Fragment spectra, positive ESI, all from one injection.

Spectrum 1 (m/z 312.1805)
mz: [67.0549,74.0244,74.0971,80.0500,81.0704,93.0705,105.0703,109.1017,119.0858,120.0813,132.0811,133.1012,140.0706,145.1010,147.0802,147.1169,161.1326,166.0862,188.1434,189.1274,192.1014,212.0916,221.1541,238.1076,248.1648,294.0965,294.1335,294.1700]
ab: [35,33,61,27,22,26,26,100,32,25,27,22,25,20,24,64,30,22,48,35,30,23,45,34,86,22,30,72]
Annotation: Composition C16H26NO5+; not identified further. RT 3.4 min.
Assigned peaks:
  67.0549 = C5H7+
  74.0244 = C2H4NO2+
  74.0971 = C4H12N+
  80.0500 = C5H6N+
  81.0704 = C6H9+
  93.0705 = C7H9+
  105.0703 = C8H9+
  109.1017 = C8H13+
  119.0858 = C9H11+ (loss of C7H15NO5)
  120.0813 = C8H10N+ (loss of C8H16O5)
  132.0811 = C9H10N+ (loss of C7H16O5)
  133.1012 = C10H13+ (loss of C6H13NO5)
  140.0706 = C7H10NO2+ (loss of C9H16O3)
  145.1010 = C11H13+ (loss of C5H13NO5)
  147.0802 = C10H11O+ (loss of C6H15NO4)
  147.1169 = C11H15+ (loss of C5H11NO5)
  161.1326 = C12H17+ (loss of C4H9NO5)
  166.0862 = C9H12NO2+ (loss of C7H14O3)
  188.1434 = C13H18N+ (loss of C3H8O5)
  189.1274 = C13H17O+ (loss of C3H9NO4)
  212.0916 = C10H14NO4+ (loss of C6H12O)
  221.1541 = C14H21O2+ (loss of C2H5NO3)
  238.1076 = C12H16NO4+ (loss of C4H10O)
  248.1648 = C15H22NO2+ (loss of CH2O2 + H2O)
  294.1700 = C16H24NO4+ (loss of H2O)

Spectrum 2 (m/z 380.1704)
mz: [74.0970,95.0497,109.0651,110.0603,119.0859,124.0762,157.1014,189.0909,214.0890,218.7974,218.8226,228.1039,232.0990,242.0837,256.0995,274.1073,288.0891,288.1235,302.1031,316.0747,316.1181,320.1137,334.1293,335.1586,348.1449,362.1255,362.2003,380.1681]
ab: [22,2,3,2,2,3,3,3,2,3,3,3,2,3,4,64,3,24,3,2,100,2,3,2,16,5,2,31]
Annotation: Composition C19H26NO7+; not identified further. RT 3.4 min.
Assigned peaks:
  74.0970 = C4H12N+
  274.1073 = C15H16NO4+ (loss of C4H10O3)
  288.1235 = C16H18NO4+ (loss of C3H8O3)
  316.1181 = C17H18NO5+ (loss of C2H8O2)
  348.1449 = C18H22NO6+ (loss of CH4O)
  380.1681 = C19H26NO7+ (precursor)

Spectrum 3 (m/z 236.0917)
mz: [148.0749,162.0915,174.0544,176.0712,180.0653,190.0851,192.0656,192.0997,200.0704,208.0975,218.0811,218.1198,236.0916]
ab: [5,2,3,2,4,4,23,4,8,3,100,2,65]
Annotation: Composition C12H14NO4+; not identified further. RT 3.4 min.
Assigned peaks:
  192.0656 = C10H10NO3+ (loss of C2H4O)
  200.0704 = C12H10NO2+ (loss of 2 H2O)
  218.0811 = C12H12NO3+ (loss of H2O)
  236.0916 = C12H14NO4+ (precursor)

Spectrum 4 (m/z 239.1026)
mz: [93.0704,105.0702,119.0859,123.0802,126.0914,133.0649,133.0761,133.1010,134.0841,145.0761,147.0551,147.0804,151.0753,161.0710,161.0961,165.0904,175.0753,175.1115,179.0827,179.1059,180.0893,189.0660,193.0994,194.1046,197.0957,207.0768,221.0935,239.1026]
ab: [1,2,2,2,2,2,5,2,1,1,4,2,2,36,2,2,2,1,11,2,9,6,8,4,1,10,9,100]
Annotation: C11H15N2O4+; most likely C11H14N2O4 as [M+H]+. No structure assigned. RT 3.4 min.
Ranked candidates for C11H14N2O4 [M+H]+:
  3-[5-(3-methoxy-3-oxopropyl)pyrazin-2-yl]propanoic acid, COC(=O)CCc1cnc(CCC(=O)O)cn1: 0.17
  something else: 0.83
Assigned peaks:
  105.0702 = C8H9+ (loss of C3H6N2O4)
  119.0859 = C9H11+ (loss of C2H4N2O4)
  123.0802 = C8H11O+ (loss of C3H4N2O3)
  126.0914 = C7H12NO+ (loss of C4H3NO3)
  133.0649 = C9H9O+ (loss of C2H6N2O3)
  133.0761 = C8H9N2+ (loss of C3H6O4)
  133.1010 = C10H13+ (loss of CH2N2O4)
  147.0551 = C8H7N2O+ (loss of C3H8O3)
  147.0804 = C10H11O+ (loss of CH4N2O3)
  151.0753 = C9H11O2+ (loss of C2H4N2O2)
  161.0710 = C9H9N2O+ (loss of C2H6O3)
  179.0827 = C9H11N2O2+ (loss of C2H4O2)
  180.0893 = C9H12N2O2+•
  189.0660 = C10H9N2O2+ (loss of CH6O2)
  194.1046 = C10H14N2O2+•
  207.0768 = C10H11N2O3+ (loss of CH4O)
  221.0935 = C11H13N2O3+ (loss of H2O)
  239.1026 = C11H15N2O4+ (precursor)

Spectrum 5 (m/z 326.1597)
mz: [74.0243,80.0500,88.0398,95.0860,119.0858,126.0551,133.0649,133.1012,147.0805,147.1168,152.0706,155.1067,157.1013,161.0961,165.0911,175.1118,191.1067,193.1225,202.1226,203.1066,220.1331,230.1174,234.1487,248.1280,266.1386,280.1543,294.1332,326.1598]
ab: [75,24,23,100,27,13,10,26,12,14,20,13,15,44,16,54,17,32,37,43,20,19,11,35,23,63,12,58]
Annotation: C16H24NO6+; most likely C16H23NO6 as [M+H]+. No structure assigned. Class: Carboxylic acids and derivatives. RT 3.5 min.
Ranked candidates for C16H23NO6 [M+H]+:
  COC(=O)C(C)C=CC=C(C)C1CNC(C(=O)O)C1CC(=O)O (in silico): 0.08
  CC(=CC=CC(C)(C)C(=O)O)C1CNC(C(=O)O)C1CC(=O)O: 0.04
  COC(=O)C1NCC(C(C)=CC=CC(C)C(=O)O)C1CC(=O)O (in silico): 0.03
  COC(=O)CC1C(C(C)=CC=CC(C)C(=O)O)CNC1C(=O)O (in silico): 0.03
  something else: 0.82
Assigned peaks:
  74.0243 = C2H4NO2+
  80.0500 = C5H6N+
  88.0398 = C3H6NO2+
  95.0860 = C7H11+
  119.0858 = C9H11+
  126.0551 = C6H8NO2+
  133.0649 = C9H9O+ (loss of C7H15NO5)
  133.1012 = C10H13+ (loss of C6H11NO6)
  147.0805 = C10H11O+ (loss of C6H13NO5)
  147.1168 = C11H15+ (loss of C5H9NO6)
  152.0706 = C8H10NO2+ (loss of C8H14O4)
  155.1067 = C9H15O2+ (loss of C7H9NO4)
  157.1013 = C12H13+ (loss of C4H11NO6)
  161.0961 = C11H13O+ (loss of C5H11NO5)
  165.0911 = C10H13O2+ (loss of C6H11NO4)
  175.1118 = C12H15O+ (loss of C4H9NO5)
  191.1067 = C12H15O2+ (loss of C4H9NO4)
  193.1225 = C12H17O2+ (loss of C4H7NO4)
  202.1226 = C13H16NO+ (loss of C3H8O5)
  203.1066 = C13H15O2+ (loss of C3H9NO4)
  220.1331 = C13H18NO2+ (loss of C3H6O4)
  230.1174 = C14H16NO2+ (loss of C2H8O4)
  234.1487 = C14H20NO2+ (loss of C2H4O4)
  248.1280 = C14H18NO3+ (loss of C2H6O3)
  266.1386 = C14H20NO4+ (loss of C2H4O2)
  280.1543 = C15H22NO4+ (loss of CH2O2)
  326.1598 = C16H24NO6+ (precursor)

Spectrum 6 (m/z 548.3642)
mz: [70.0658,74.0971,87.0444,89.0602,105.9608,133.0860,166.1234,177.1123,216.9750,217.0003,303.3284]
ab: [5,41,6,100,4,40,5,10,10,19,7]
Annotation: Composition C24H54NO12+; not identified further. Class: Organooxygen compounds. RT 3.6 min.
Assigned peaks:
  87.0444 = C4H7O2+
  89.0602 = C4H9O2+
  133.0860 = C6H13O3+
  166.1234 = C10H16NO+
  177.1123 = C8H17O4+

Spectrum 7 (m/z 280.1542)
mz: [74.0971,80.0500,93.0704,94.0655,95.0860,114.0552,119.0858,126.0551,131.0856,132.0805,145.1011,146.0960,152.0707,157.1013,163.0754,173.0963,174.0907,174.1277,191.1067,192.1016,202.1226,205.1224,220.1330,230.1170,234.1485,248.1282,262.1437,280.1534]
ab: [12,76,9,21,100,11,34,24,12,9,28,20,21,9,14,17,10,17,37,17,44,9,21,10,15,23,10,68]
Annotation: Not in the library, but it fragments like 3-Pyrrolidineacetic acid, 2-carboxy-4-[(1Z,3E,5R)-5-carboxy-1-methyl-1,3-hexadien-1-yl]-, (2S,3S,4S)- (CC(=CC=CC(C)C(=O)O)C1CNC(C(=O)O)C1CC(=O)O) offset by -31.9898 = -O2. So [M+H]+ of C15H21NO4. The formula is firmer than the structure. May be an in-source fragment of scan 5. RT 3.6 min.
Assigned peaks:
  80.0500 = C5H6N+
  93.0704 = C7H9+ (loss of C8H13NO4)
  94.0655 = C6H8N+ (loss of C9H14O4)
  95.0860 = C7H11+ (loss of C8H11NO4)
  119.0858 = C9H11+ (loss of C6H11NO4)
  126.0551 = C6H8NO2+ (loss of C9H14O2)
  131.0856 = C10H11+ (loss of C5H11NO4)
  132.0805 = C9H10N+ (loss of C6H12O4)
  145.1011 = C11H13+ (loss of C4H9NO4)
  146.0960 = C10H12N+ (loss of C5H10O4)
  152.0707 = C8H10NO2+ (loss of C7H12O2)
  157.1013 = C12H13+ (loss of C3H9NO4)
  173.0963 = C12H13O+ (loss of C3H9NO3)
  174.1277 = C12H16N+ (loss of C3H6O4)
  191.1067 = C12H15O2+ (loss of C3H7NO2)
  192.1016 = C11H14NO2+ (loss of C4H8O2)
  202.1226 = C13H16NO+ (loss of C2H6O3)
  220.1330 = C13H18NO2+ (loss of C2H4O2)
  248.1282 = C14H18NO3+ (loss of CH4O)
  262.1437 = C15H20NO3+ (loss of H2O)
  280.1534 = C15H22NO4+ (precursor)

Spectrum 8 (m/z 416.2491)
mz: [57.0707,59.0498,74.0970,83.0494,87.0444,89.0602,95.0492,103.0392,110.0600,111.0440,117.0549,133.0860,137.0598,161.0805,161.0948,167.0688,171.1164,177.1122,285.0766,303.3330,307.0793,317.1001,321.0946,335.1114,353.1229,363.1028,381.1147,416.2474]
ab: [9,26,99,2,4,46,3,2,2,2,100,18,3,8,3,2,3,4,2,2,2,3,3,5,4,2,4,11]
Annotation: Composition C17H38NO10+; not identified further. Class: Carboxylic acids and derivatives. RT 3.6 min.
Assigned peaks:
  57.0707 = C4H9+
  59.0498 = C3H7O+
  87.0444 = C4H7O2+
  89.0602 = C4H9O2+
  117.0549 = C5H9O3+
  133.0860 = C6H13O3+
  161.0805 = C7H13O4+
  416.2474 = C17H38NO10+ (precursor)

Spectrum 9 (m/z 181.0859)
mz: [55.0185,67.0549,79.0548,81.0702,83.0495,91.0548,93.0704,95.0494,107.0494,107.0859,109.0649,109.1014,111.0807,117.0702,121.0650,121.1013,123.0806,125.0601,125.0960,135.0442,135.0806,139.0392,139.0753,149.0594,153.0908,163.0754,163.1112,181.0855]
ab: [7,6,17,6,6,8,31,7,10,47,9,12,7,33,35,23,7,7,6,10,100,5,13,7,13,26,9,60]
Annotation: Composition C10H13O3+; not identified further. RT 3.6 min.
Assigned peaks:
  55.0185 = C3H3O+ (loss of C7H10O2)
  67.0549 = C5H7+ (loss of C5H6O3)
  79.0548 = C6H7+ (loss of C4H6O3)
  81.0702 = C6H9+ (loss of C4H4O3)
  83.0495 = C5H7O+ (loss of C5H6O2)
  91.0548 = C7H7+ (loss of C3H6O3)
  93.0704 = C7H9+ (loss of C3H4O3)
  95.0494 = C6H7O+ (loss of C4H6O2)
  107.0494 = C7H7O+ (loss of C3H6O2)
  107.0859 = C8H11+ (loss of C2H2O3)
  109.0649 = C7H9O+ (loss of C3H4O2)
  109.1014 = C8H13+ (loss of C2O3)
  111.0807 = C7H11O+ (loss of C3H2O2)
  117.0702 = C9H9+ (loss of CH2O2 + H2O)
  121.0650 = C8H9O+ (loss of C2H4O2)
  123.0806 = C8H11O+ (loss of C2H2O2)
  125.0601 = C7H9O2+ (loss of C3H4O)
  125.0960 = C8H13O+ (loss of C2O2)
  135.0442 = C8H7O2+ (loss of C2H6O)
  135.0806 = C9H11O+ (loss of CH2O2)
  139.0392 = C7H7O3+ (loss of C3H6)
  139.0753 = C8H11O2+ (loss of C2H2O)
  149.0594 = C9H9O2+ (loss of CH4O)
  153.0908 = C9H13O2+ (loss of CO)
  163.0754 = C10H11O2+ (loss of H2O)
  181.0855 = C10H13O3+ (precursor)

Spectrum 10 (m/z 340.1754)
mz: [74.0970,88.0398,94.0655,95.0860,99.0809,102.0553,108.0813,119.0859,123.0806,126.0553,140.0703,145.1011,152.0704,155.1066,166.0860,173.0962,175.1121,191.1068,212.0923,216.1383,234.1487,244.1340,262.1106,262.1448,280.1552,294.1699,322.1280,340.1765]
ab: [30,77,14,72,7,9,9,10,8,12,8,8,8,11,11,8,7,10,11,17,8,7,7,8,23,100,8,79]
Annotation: C17H26NO6+; most likely C17H25NO6 as [M+H]+. No structure assigned. Class: Carboxylic acids and derivatives. RT 3.7 min.
Assigned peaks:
  74.0970 = C4H12N+
  88.0398 = C3H6NO2+
  94.0655 = C6H8N+
  95.0860 = C7H11+
  99.0809 = C6H11O+
  102.0553 = C4H8NO2+
  108.0813 = C7H10N+
  119.0859 = C9H11+
  123.0806 = C8H11O+
  126.0553 = C6H8NO2+
  140.0703 = C7H10NO2+
  145.1011 = C11H13+ (loss of C6H13NO6)
  152.0704 = C8H10NO2+ (loss of C9H16O4)
  155.1066 = C9H15O2+ (loss of C8H11NO4)
  166.0860 = C9H12NO2+ (loss of C8H14O4)
  173.0962 = C12H13O+ (loss of C5H13NO5)
  175.1121 = C12H15O+ (loss of C5H11NO5)
  191.1068 = C12H15O2+ (loss of C5H11NO4)
  212.0923 = C10H14NO4+ (loss of C7H12O2)
  216.1383 = C14H18NO+ (loss of C3H8O5)
  234.1487 = C14H20NO2+ (loss of C3H6O4)
  244.1340 = C15H18NO2+ (loss of C2H8O4)
  262.1448 = C15H20NO3+ (loss of C2H6O3)
  280.1552 = C15H22NO4+ (loss of C2H4O2)
  294.1699 = C16H24NO4+ (loss of CH2O2)
  340.1765 = C17H26NO6+ (precursor)

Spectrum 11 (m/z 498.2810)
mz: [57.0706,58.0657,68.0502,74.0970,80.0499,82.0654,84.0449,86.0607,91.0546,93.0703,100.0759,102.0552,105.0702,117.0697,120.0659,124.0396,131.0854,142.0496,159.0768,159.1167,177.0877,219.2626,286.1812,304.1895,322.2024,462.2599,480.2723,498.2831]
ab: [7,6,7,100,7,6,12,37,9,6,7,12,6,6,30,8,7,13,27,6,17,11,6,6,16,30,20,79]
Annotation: Composition C24H40N3O8+; not identified further. RT 3.7 min.
Assigned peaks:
  57.0706 = C4H9+
  58.0657 = C3H8N+
  68.0502 = C4H6N+
  74.0970 = C4H12N+
  80.0499 = C5H6N+
  82.0654 = C5H8N+
  84.0449 = C4H6NO+
  86.0607 = C4H8NO+
  91.0546 = C7H7+
  93.0703 = C7H9+
  100.0759 = C5H10NO+
  102.0552 = C4H8NO2+
  105.0702 = C8H9+
  117.0697 = C9H9+
  120.0659 = C4H10NO3+
  124.0396 = C6H6NO2+
  131.0854 = C10H11+
  142.0496 = C6H8NO3+
  159.0768 = C6H11N2O3+
  159.1167 = C12H15+
  177.0877 = C6H13N2O4+
  286.1812 = C18H24NO2+
  322.2024 = C18H28NO4+ (loss of C6H12N2O4)
  462.2599 = C24H36N3O6+ (loss of 2 H2O)
  480.2723 = C24H38N3O7+ (loss of H2O)
  498.2831 = C24H40N3O8+ (precursor)

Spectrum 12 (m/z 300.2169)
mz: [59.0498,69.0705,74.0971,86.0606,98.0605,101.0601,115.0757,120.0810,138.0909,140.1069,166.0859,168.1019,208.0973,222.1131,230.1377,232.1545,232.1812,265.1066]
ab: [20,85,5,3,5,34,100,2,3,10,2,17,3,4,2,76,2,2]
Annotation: Composition C16H30NO4+; not identified further. RT 3.7 min.
Assigned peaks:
  59.0498 = C3H7O+
  69.0705 = C5H9+
  74.0971 = C4H12N+
  98.0605 = C5H8NO+
  101.0601 = C5H9O2+ (loss of C11H21NO2)
  115.0757 = C6H11O2+ (loss of C10H19NO2)
  140.1069 = C8H14NO+ (loss of C8H16O3)
  168.1019 = C9H14NO2+ (loss of C7H16O2)
  232.1545 = C11H22NO4+ (loss of C5H8)

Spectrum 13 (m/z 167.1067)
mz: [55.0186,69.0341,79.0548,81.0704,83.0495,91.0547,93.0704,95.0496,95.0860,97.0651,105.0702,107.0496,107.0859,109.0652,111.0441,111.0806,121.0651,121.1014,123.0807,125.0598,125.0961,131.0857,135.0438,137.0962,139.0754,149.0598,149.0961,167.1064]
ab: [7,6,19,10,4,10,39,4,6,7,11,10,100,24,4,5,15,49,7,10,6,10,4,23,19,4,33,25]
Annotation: Composition C10H15O2+; not identified further. RT 3.7 min.
Assigned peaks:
  55.0186 = C3H3O+ (loss of C7H12O)
  69.0341 = C4H5O+ (loss of C6H10O)
  79.0548 = C6H7+ (loss of C4H8O2)
  81.0704 = C6H9+ (loss of C4H6O2)
  83.0495 = C5H7O+ (loss of C5H8O)
  91.0547 = C7H7+ (loss of C3H8O2)
  93.0704 = C7H9+ (loss of C3H6O2)
  95.0496 = C6H7O+ (loss of C4H8O)
  95.0860 = C7H11+ (loss of C3H4O2)
  97.0651 = C6H9O+ (loss of C4H6O)
  105.0702 = C8H9+ (loss of C2H6O2)
  107.0496 = C7H7O+ (loss of C3H8O)
  107.0859 = C8H11+ (loss of C2H4O2)
  109.0652 = C7H9O+ (loss of C3H6O)
  111.0441 = C6H7O2+ (loss of C4H8)
  111.0806 = C7H11O+ (loss of C3H4O)
  121.0651 = C8H9O+ (loss of C2H6O)
  121.1014 = C9H13+ (loss of CH2O2)
  123.0807 = C8H11O+ (loss of C2H4O)
  125.0598 = C7H9O2+ (loss of C3H6)
  125.0961 = C8H13O+ (loss of C2H2O)
  131.0857 = C10H11+ (loss of 2 H2O)
  137.0962 = C9H13O+ (loss of CH2O)
  139.0754 = C8H11O2+ (loss of C2H4)
  149.0961 = C10H13O+ (loss of H2O)
  167.1064 = C10H15O2+ (precursor)

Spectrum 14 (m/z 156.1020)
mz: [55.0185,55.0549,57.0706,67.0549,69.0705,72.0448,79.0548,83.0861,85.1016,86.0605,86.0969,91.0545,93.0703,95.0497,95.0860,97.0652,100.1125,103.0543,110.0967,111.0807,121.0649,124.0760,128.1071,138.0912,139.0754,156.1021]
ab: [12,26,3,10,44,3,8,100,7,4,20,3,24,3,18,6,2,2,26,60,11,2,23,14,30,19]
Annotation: Composition C8H14NO2+; not identified further. RT 3.8 min.
Assigned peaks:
  55.0185 = C3H3O+ (loss of C5H11NO)
  55.0549 = C4H7+ (loss of C4H7NO2)
  67.0549 = C5H7+ (loss of C3H7NO2)
  69.0705 = C5H9+ (loss of C3H5NO2)
  79.0548 = C6H7+ (loss of C2H7NO2)
  83.0861 = C6H11+ (loss of C2H3NO2)
  85.1016 = C6H13+ (loss of C2HNO2)
  86.0605 = C4H8NO+ (loss of C4H6O)
  86.0969 = C5H12N+ (loss of C3H2O2)
  93.0703 = C7H9+ (loss of CH5NO2)
  95.0860 = C7H11+ (loss of CH3NO2)
  97.0652 = C6H9O+ (loss of C2H5NO)
  110.0967 = C7H12N+ (loss of CH2O2)
  111.0807 = C7H11O+ (loss of CH3NO)
  121.0649 = C8H9O+ (loss of H2O + NH3)
  128.1071 = C7H14NO+ (loss of CO)
  138.0912 = C8H12NO+ (loss of H2O)
  139.0754 = C8H11O2+ (loss of NH3)
  156.1021 = C8H14NO2+ (precursor)

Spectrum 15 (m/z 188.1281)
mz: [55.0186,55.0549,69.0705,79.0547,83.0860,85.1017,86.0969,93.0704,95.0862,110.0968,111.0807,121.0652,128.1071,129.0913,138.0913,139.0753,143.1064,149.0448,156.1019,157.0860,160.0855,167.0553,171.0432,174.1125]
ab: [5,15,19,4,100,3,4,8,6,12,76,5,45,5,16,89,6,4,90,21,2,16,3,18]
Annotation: C9H18NO3+; most likely C9H17NO3 as [M+H]+. No structure assigned. Class: Fatty Acyls. RT 3.8 min.
Ranked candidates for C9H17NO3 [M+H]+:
  methyl 8-amino-8-oxooctanoate, COC(=O)CCCCCCC(N)=O: 0.35
  9-amino-9-oxononanoic acid, NC(=O)CCCCCCCC(=O)O: 0.04
  something else: 0.61
Assigned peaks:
  55.0186 = C3H3O+ (loss of C6H15NO2)
  55.0549 = C4H7+ (loss of C5H11NO3)
  69.0705 = C5H9+ (loss of C4H9NO3)
  83.0860 = C6H11+ (loss of C3H7NO3)
  86.0969 = C5H12N+ (loss of C4H6O3)
  93.0704 = C7H9+ (loss of C2H9NO3)
  95.0862 = C7H11+ (loss of C2H7NO3)
  110.0968 = C7H12N+ (loss of C2H6O3)
  111.0807 = C7H11O+ (loss of C2H7NO2)
  121.0652 = C8H9O+ (loss of CH9NO2)
  128.1071 = C7H14NO+ (loss of C2H4O2)
  129.0913 = C7H13O2+ (loss of C2H5NO)
  138.0913 = C8H12NO+ (loss of CH6O2)
  139.0753 = C8H11O2+ (loss of CH7NO)
  143.1064 = C8H15O2+ (loss of CH3NO)
  156.1019 = C8H14NO2+ (loss of CH4O)
  157.0860 = C8H13O3+ (loss of CH5N)
  174.1125 = C8H16NO3+ (loss of CH2)

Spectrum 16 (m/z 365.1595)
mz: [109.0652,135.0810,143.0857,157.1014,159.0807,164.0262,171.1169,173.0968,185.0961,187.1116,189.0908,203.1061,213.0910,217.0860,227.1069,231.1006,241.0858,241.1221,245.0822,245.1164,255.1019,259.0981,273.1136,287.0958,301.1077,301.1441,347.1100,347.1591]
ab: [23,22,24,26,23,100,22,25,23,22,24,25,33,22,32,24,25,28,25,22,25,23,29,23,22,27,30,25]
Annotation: C19H25O7+; most likely C19H24O7 as [M+H]+. No structure assigned. RT 3.8 min.
Assigned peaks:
  109.0652 = C7H9O+
  135.0810 = C9H11O+
  143.0857 = C11H11+
  157.1014 = C12H13+
  159.0807 = C11H11O+
  171.1169 = C13H15+ (loss of C6H10O7)
  173.0968 = C12H13O+ (loss of C7H12O6)
  185.0961 = C13H13O+ (loss of C6H12O6)
  187.1116 = C13H15O+ (loss of C6H10O6)
  189.0908 = C12H13O2+ (loss of C7H12O5)
  213.0910 = C14H13O2+ (loss of C5H12O5)
  217.0860 = C13H13O3+ (loss of C6H12O4)
  227.1069 = C15H15O2+ (loss of C4H10O5)
  241.1221 = C16H17O2+ (loss of C3H8O5)
  245.0822 = C14H13O4+ (loss of C5H12O3)
  255.1019 = C16H15O3+ (loss of C3H10O4)
  259.0981 = C15H15O4+ (loss of C4H10O3)
  273.1136 = C16H17O4+ (loss of C3H8O3)
  301.1077 = C17H17O5+ (loss of C2H8O2)
  301.1441 = C18H21O4+ (loss of CH2O2 + H2O)

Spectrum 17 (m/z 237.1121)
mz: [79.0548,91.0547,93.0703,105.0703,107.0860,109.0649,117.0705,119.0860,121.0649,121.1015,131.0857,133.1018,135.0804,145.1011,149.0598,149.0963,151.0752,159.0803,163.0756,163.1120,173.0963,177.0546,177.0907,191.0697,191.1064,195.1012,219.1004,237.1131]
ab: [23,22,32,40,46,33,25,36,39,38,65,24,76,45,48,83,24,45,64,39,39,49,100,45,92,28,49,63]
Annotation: Composition C13H17O4+; not identified further. RT 3.9 min.
Assigned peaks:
  79.0548 = C6H7+ (loss of C7H10O4)
  91.0547 = C7H7+ (loss of C6H10O4)
  93.0703 = C7H9+ (loss of C6H8O4)
  105.0703 = C8H9+ (loss of C5H8O4)
  107.0860 = C8H11+ (loss of C5H6O4)
  109.0649 = C7H9O+ (loss of C6H8O3)
  117.0705 = C9H9+ (loss of C4H8O4)
  119.0860 = C9H11+ (loss of C4H6O4)
  121.0649 = C8H9O+ (loss of C5H8O3)
  121.1015 = C9H13+ (loss of C4H4O4)
  131.0857 = C10H11+ (loss of C3H6O4)
  133.1018 = C10H13+ (loss of C3H4O4)
  135.0804 = C9H11O+ (loss of C4H6O3)
  145.1011 = C11H13+ (loss of C2H4O4)
  149.0598 = C9H9O2+ (loss of C4H8O2)
  149.0963 = C10H13O+ (loss of C3H4O3)
  151.0752 = C9H11O2+ (loss of C4H6O2)
  159.0803 = C11H11O+ (loss of C2H6O3)
  163.0756 = C10H11O2+ (loss of C3H6O2)
  163.1120 = C11H15O+ (loss of C2H2O3)
  173.0963 = C12H13O+ (loss of CH2O2 + H2O)
  177.0546 = C10H9O3+ (loss of C3H8O)
  177.0907 = C11H13O2+ (loss of C2H4O2)
  191.1064 = C12H15O2+ (loss of CH2O2)
  195.1012 = C11H15O3+ (loss of C2H2O)
  237.1131 = C13H17O4+ (precursor)

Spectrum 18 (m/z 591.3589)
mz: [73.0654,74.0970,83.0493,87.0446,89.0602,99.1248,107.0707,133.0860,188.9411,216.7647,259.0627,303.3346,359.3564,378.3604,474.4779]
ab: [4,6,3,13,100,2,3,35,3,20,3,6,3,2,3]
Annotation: C26H54O14, seen as [M+H]+; assigned to HO-PEG13-OH, OCCOCCOCCOCCOCCOCCOCCOCCOCCOCCOCCOCCOCCO. Class: Organooxygen compounds. RT 3.9 min.
Ranked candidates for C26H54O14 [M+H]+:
  HO-PEG13-OH, OCCOCCOCCOCCOCCOCCOCCOCCOCCOCCOCCOCCOCCO: 0.93
  something else: 0.07
Assigned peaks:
  87.0446 = C4H7O2+
  89.0602 = C4H9O2+
  133.0860 = C6H13O3+

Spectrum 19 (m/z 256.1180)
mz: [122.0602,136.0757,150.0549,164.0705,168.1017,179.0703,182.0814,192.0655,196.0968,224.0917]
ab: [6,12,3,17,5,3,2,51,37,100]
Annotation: C12H18NO5+; most likely C12H17NO5 as [M+H]+. No structure assigned. RT 3.9 min.
Ranked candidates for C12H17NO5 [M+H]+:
  COC(=O)CCC1(C)C=C(CC(=O)OC)NC1=O: 0.08
  COC(=O)C=C1CNC(=O)C1(C)CCC(=O)OC: 0.06
  COC(=O)CCC1C(=O)NC2(C)OC(=O)CC12C: 0.04
  something else: 0.82
Assigned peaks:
  122.0602 = C7H8NO+ (loss of C5H10O4)
  136.0757 = C8H10NO+ (loss of C4H8O4)
  164.0705 = C9H10NO2+ (loss of C3H8O3)
  168.1017 = C9H14NO2+ (loss of C3H4O3)
  192.0655 = C10H10NO3+ (loss of C2H8O2)
  196.0968 = C10H14NO3+ (loss of C2H4O2)
  224.0917 = C11H14NO4+ (loss of CH4O)

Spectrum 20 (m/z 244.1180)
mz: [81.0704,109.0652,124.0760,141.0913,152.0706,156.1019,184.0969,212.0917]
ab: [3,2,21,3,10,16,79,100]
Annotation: Composition C11H18NO5+; not identified further. Class: Carboxylic acids and derivatives. RT 3.9 min.
Assigned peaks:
  124.0760 = C7H10NO+ (loss of C4H8O4)
  152.0706 = C8H10NO2+ (loss of C3H8O3)
  156.1019 = C8H14NO2+ (loss of C3H4O3)
  184.0969 = C9H14NO3+ (loss of C2H4O2)
  212.0917 = C10H14NO4+ (loss of CH4O)

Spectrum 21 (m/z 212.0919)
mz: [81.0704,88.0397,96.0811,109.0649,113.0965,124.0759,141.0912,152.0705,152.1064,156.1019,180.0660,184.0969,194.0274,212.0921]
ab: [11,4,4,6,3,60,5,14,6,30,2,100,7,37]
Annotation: Composition C10H14NO4+; not identified further. RT 3.9 min.
Assigned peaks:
  81.0704 = C6H9+ (loss of C4H5NO4)
  88.0397 = C3H6NO2+ (loss of C7H8O2)
  109.0649 = C7H9O+ (loss of C3H5NO3)
  124.0759 = C7H10NO+ (loss of C3H4O3)
  141.0912 = C8H13O2+ (loss of C2HNO2)
  152.0705 = C8H10NO2+ (loss of C2H4O2)
  156.1019 = C8H14NO2+ (loss of C2O2)
  184.0969 = C9H14NO3+ (loss of CO)
  212.0921 = C10H14NO4+ (precursor)

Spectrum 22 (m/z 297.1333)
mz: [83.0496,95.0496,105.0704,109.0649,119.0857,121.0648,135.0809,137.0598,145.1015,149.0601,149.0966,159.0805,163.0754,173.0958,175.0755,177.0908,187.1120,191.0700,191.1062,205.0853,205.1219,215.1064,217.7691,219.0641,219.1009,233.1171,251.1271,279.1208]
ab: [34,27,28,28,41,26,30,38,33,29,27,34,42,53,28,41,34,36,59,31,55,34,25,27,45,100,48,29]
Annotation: C15H21O6+; most likely C15H20O6 as [M+H]+. No structure assigned. RT 4.0 min.
Assigned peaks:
  83.0496 = C5H7O+
  95.0496 = C6H7O+
  105.0704 = C8H9+ (loss of C7H12O6)
  109.0649 = C7H9O+ (loss of C8H12O5)
  119.0857 = C9H11+ (loss of C6H10O6)
  121.0648 = C8H9O+ (loss of C7H12O5)
  135.0809 = C9H11O+ (loss of C6H10O5)
  137.0598 = C8H9O2+ (loss of C7H12O4)
  145.1015 = C11H13+ (loss of C4H8O6)
  149.0601 = C9H9O2+ (loss of C6H12O4)
  149.0966 = C10H13O+ (loss of C5H8O5)
  159.0805 = C11H11O+ (loss of C4H10O5)
  163.0754 = C10H11O2+ (loss of C5H10O4)
  173.0958 = C12H13O+ (loss of C3H8O5)
  175.0755 = C11H11O2+ (loss of C4H10O4)
  177.0908 = C11H13O2+ (loss of C4H8O4)
  187.1120 = C13H15O+ (loss of C2H6O5)
  191.0700 = C11H11O3+ (loss of C4H10O3)
  215.1064 = C14H15O2+ (loss of CH6O4)
  233.1171 = C14H17O3+ (loss of CH2O2 + H2O)

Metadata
Source given for the study: environmental samples
Acquired on: Q Exactive HF
Preparation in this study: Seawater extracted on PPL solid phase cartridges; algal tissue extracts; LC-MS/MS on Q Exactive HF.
Sample: material: seawater dissolved organic matter; extract: PPL solid phase extraction; water position: Mid_water; setting: kelp forest site 2
Title: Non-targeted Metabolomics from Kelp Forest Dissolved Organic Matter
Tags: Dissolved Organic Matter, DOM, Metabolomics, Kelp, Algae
